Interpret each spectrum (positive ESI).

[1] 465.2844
major, over 50%: m/z 121.1013 [C9H13+]
moderate, 15 to 50%: m/z 81.0704 [C6H9+] 95.0496 [C6H7O+] 119.0858 [C9H11+] 123.1170 [C9H15+] 125.0959 [C8H13O+] 135.1169 [C10H15+] 139.1116 [C9H15O+] 163.1117 [C11H15O+] 167.1070 [C10H15O2+] 205.1224 [C13H17O2+]
minor, up to 15%: m/z 71.0499 [C4H7O+] 93.0703 [C7H9+] 95.0858 [C7H11+] 107.0859 [C8H11+] 109.0650 [C7H9O+] 125.0598 [C7H9O2+] 133.1013 [C10H13+] 135.0807 [C9H11O+] 137.0592 [C8H9O2+] 141.1275 [C9H17O+] 143.1068 [C8H15O2+] 145.1012 [C11H13+] 147.1167 [C11H15+] 149.0964 [C10H13O+] 157.1015 [C12H13+] 159.1168 [C12H15+] 161.0958 [C11H13O+] 175.1117 [C12H15O+] 177.1275 [C12H17O+] 187.1116 [C13H15O+] 203.1062 [C13H15O2+] 247.1335 [C15H19O3+] 283.1543 [C15H23O5+] 307.1537 [C17H23O5+] 325.1649 [C17H25O6+]
Ion formula C26H41O7+; adduct and structure open. Confidence 0.99. tR 5.7 min.

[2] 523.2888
major, over 50%: m/z 523.2874 [C26H44NaO9+ precursor]
moderate, 15 to 50%: m/z 345.2397 [C20H34NaO3+]
minor, up to 15%: m/z 105.8648 132.9643 229.1432 259.7202 343.2251 [C20H32NaO3+] 361.2322 413.6816 448.6636 482.2859
C26H44NaO9+; most likely C26H44O9 as [M+Na]+. No structure assigned. Confidence 0.95. tR 5.9 min.

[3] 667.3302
major, over 50%: m/z 667.3292 [C32H52NaO13+ precursor]
moderate, 15 to 50%: m/z 343.2240 [C20H32NaO3+] 345.2397 [C20H34NaO3+]
minor, up to 15%: m/z 345.0787 [C12H18NaO10+] 347.0946 [C12H20NaO10+] 361.2348 [C20H34NaO4+] 605.3294 [C31H50NaO10+ loss of CH2O3]
C32H52NaO13+; most likely C32H52O13 as [M+Na]+. No structure assigned. Confidence 0.99. tR 5.9 min.

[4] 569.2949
major, over 50%: m/z 121.1013 [C9H13+] 143.1066 [C8H15O2+]
moderate, 15 to 50%: m/z 107.0859 [C8H11+] 125.0961 [C8H13O+] 135.1167 [C10H15+] 163.1116 [C11H15O+] 167.1065 [C10H15O2+]
minor, up to 15%: m/z 69.0341 [C4H5O+] 71.0497 [C4H7O+] 81.0704 [C6H9+] 85.0289 93.0703 [C7H9+] 95.0495 [C6H7O+] 95.0858 [C7H11+] 109.0288 [C6H5O2+] 109.1014 119.0856 [C9H11+] 123.1171 [C9H15+] 125.0598 127.0390 [C6H7O3+] 139.1116 [C9H15O+] 145.1011 [C11H13+] 149.0959 181.1221 [C11H17O2+] 303.2312 [C20H31O2+] 307.1538 [C17H23O5+]
Ion formula C29H45O11+; adduct and structure open. Confidence 0.95. tR 5.9 min.

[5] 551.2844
major, over 50%: m/z 121.1014 [C9H13+] 307.1537 [C17H23O5+]
moderate, 15 to 50%: m/z 81.0704 [C6H9+] 95.0496 [C6H7O+] 107.0856 [C8H11+] 119.0860 [C9H11+] 123.1170 [C9H15+] 125.0964 [C8H13O+] 133.1012 [C10H13+] 135.1166 [C10H15+] 139.1116 [C9H15O+] 145.1008 [C11H13+] 161.0959 [C11H13O+] 163.1115 [C11H15O+] 167.1068 [C10H15O2+] 175.1122 [C12H15O+] 205.1221 [C13H17O2+]
minor, up to 15%: m/z 85.0289 [C4H5O2+] 93.0703 [C7H9+] 95.0861 [C7H11+] 103.0392 [C4H7O3+] 109.0651 [C7H9O+] 109.1012 [C8H13+] 121.0652 [C8H9O+] 125.0599 [C7H9O2+] 135.0807 [C9H11O+] 147.1171 [C11H15+] 157.1013 [C12H13+] 159.1171 [C12H15+] 177.1277 [C12H17O+] 187.1114 [C13H15O+] 203.1065 [C13H15O2+] 211.1115 [C15H15O+] 229.1221 [C15H17O2+] 271.1324 [C17H19O3+] 393.1545 [C20H25O8+]
Ion formula C29H43O10+; adduct and structure open. Confidence 0.91. tR 5.9 min.

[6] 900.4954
major, over 50%: m/z 437.3419 [C30H45O2+] 455.3515 [C30H47O3+]
moderate, 15 to 50%: m/z 105.0185 [C3H5O4+] 109.1014 [C8H13+] 127.0390 [C6H7O3+] 149.1327 [C11H17+] 177.1634 [C13H21+] 203.1789 [C15H23+] 207.1742 [C14H23O+] 231.0501 [C9H11O7+] 391.3354 [C29H43+] 409.3448 [C29H45O+]
minor, up to 15%: m/z 85.0289 [C4H5O2+] 95.0860 [C7H11+] 97.0287 [C5H5O2+] 107.0857 [C8H11+] 109.0285 [C6H5O2+] 121.1019 [C9H13+] 145.0496 [C6H9O4+] 161.1320 [C12H17+] 187.1482 [C14H19+] 189.1636 [C14H21+] 201.1636 [C15H21+] 215.1806 [C16H23+] 233.1547 [C15H21O2+] 247.1693 [C16H23O2+] 259.1694 [C17H23O2+] 287.2003 [C19H27O2+] 327.2320 [C22H31O2+] 351.3004 381.2775 [C26H37O2+] 425.3398 [C29H45O2+] 473.3619 [C30H49O4+] 486.2880 [C28H40NO6+] 673.9908 685.3937
C45H74NO17+; most likely C45H70O17 as [M+NH4]+. No structure assigned. Likely class: Prenol lipids. Confidence 0.93. tR 6.0 min.

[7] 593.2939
major, over 50%: m/z 287.0368 [C9H12NaO9+] 289.0529 [C9H14NaO9+] 593.2927 [C29H46NaO11+ precursor]
moderate, 15 to 50%: m/z 327.2300 [C20H32NaO2+] 329.2460 [C20H34NaO2+] 549.3057 [C28H46NaO9+ loss of CO2] 575.2833 [C29H44NaO10+ loss of H2O]
minor, up to 15%: m/z 67.0541 [C5H7+] 81.0706 [C6H9+] 85.0291 [C4H5O2+] 105.0187 [C3H5O4+] 109.1016 [C8H13+] 121.1008 [C9H13+] 123.1176 [C9H15+] 127.0390 [C6H7O3+] 243.0473 [C8H12NaO7+] 245.0631 [C8H14NaO7+] 270.2121 273.2597 291.2678 [C20H35O+] 345.2381 367.1781 405.7769 531.2930 [C28H44NaO8+ loss of CH2O3] 532.4315
C29H46NaO11+; most likely C29H46O11 as [M+Na]+. No structure assigned. Likely class: Prenol lipids. Confidence 0.92. tR 6.1 min.
Possible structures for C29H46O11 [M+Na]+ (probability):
  48% C=C1C(OC2OC(COC(=O)CC(=O)O)C(O)C(O)C2O)CC2C(C)(C)C(O)CCC2(C)C1CCC(C)=CCO
  52% none of these

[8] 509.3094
major, over 50%: m/z 509.3076 [C26H46NaO8+ precursor]
moderate, 15 to 50%: m/z 331.2600 [C20H36NaO2+]
minor, up to 15%: m/z 149.1301 201.0370 [C6H10NaO6+] 203.0530 [C6H12NaO6+] 329.2455 [C20H34NaO2+] 475.9321
C26H46NaO8+; most likely C26H46O8 as [M+Na]+. No structure assigned. Likely class: Prenol lipids. Confidence 0.95. tR 6.3 min.

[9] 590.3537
major, over 50%: m/z 109.1015 [C8H13+] 127.1118 [C8H15O+] 149.1324 [C11H17+] 203.1794 [C15H23+]
moderate, 15 to 50%: m/z 71.0497 [C4H7O+] 81.0705 [C6H9+] 93.0702 [C7H9+] 95.0860 [C7H11+] 107.0859 [C8H11+] 119.0855 [C9H11+] 121.1013 [C9H13+] 123.1169 [C9H15+] 133.1011 [C10H13+] 135.1168 [C10H15+] 143.1066 [C8H15O2+] 147.1169 [C11H15+] 153.1272 [C10H17O+] 159.1168 [C12H15+] 161.1324 [C12H17+] 163.1479 [C12H19+] 175.1476 [C13H19+] 187.1481 [C14H19+] 189.1637 [C14H21+] 191.1794 [C14H23+] 201.1636 [C15H21+] 215.1795 [C16H23+] 271.2422 [C20H31+] 289.2527 [C20H33O+]
minor, up to 15%: m/z 69.0706 [C5H9+] 105.0184 [C3H5O4+] 105.0702 [C8H9+] 137.1324 [C10H17+] 145.1013 [C11H13+] 173.1326 [C13H17+] 177.1641 [C13H21+] 217.1948 [C16H25+]
C29H52NO11+; most likely C29H48O11 as [M+NH4]+. No structure assigned. Confidence 0.80. tR 6.5 min.

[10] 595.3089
major, over 50%: m/z 287.0370 [C9H12NaO9+] 289.0529 [C9H14NaO9+] 595.3094 [C29H48NaO11+ precursor]
moderate, 15 to 50%: m/z 347.2572 551.3216 [C28H48NaO9+ loss of CO2]
minor, up to 15%: m/z 54.9287 94.9166 243.0484 [C8H12NaO7+] 245.0627 [C8H14NaO7+] 329.2458 [C20H34NaO2+] 331.2613 [C20H36NaO2+] 394.3114 440.0564 523.2942
C29H48NaO11+; most likely C29H48O11 as [M+Na]+. No structure assigned. Likely class: Prenol lipids. Confidence 0.97. tR 6.5 min.

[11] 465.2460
major, over 50%: m/z 465.2458 [C23H38NaO8+ precursor]
moderate, 15 to 50%: m/z 203.0526 [C6H12NaO6+] 285.1822 [C17H26NaO2+]
minor, up to 15%: m/z 119.0853 147.1168 [C11H15+] 161.1323 [C12H17+] 201.0369 [C6H10NaO6+] 287.1981 [C17H28NaO2+] 311.2576
C23H38NaO8+; most likely C23H38O8 as [M+Na]+. No structure assigned. Confidence 0.99. tR 7.2 min.
Possible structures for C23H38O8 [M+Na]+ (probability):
  21% Cochliobolin E, CC(=O)OCC1C2C(COC3OC(CO)C(O)C(O)C3O)=C(C)C1(C)CCC2C(C)C
  79% none of these

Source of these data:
Source: Symphytum officinale
Instrument: Orbitrap Fusion
This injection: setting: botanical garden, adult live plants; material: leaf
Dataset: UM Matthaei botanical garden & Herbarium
Tags: Plant peptides
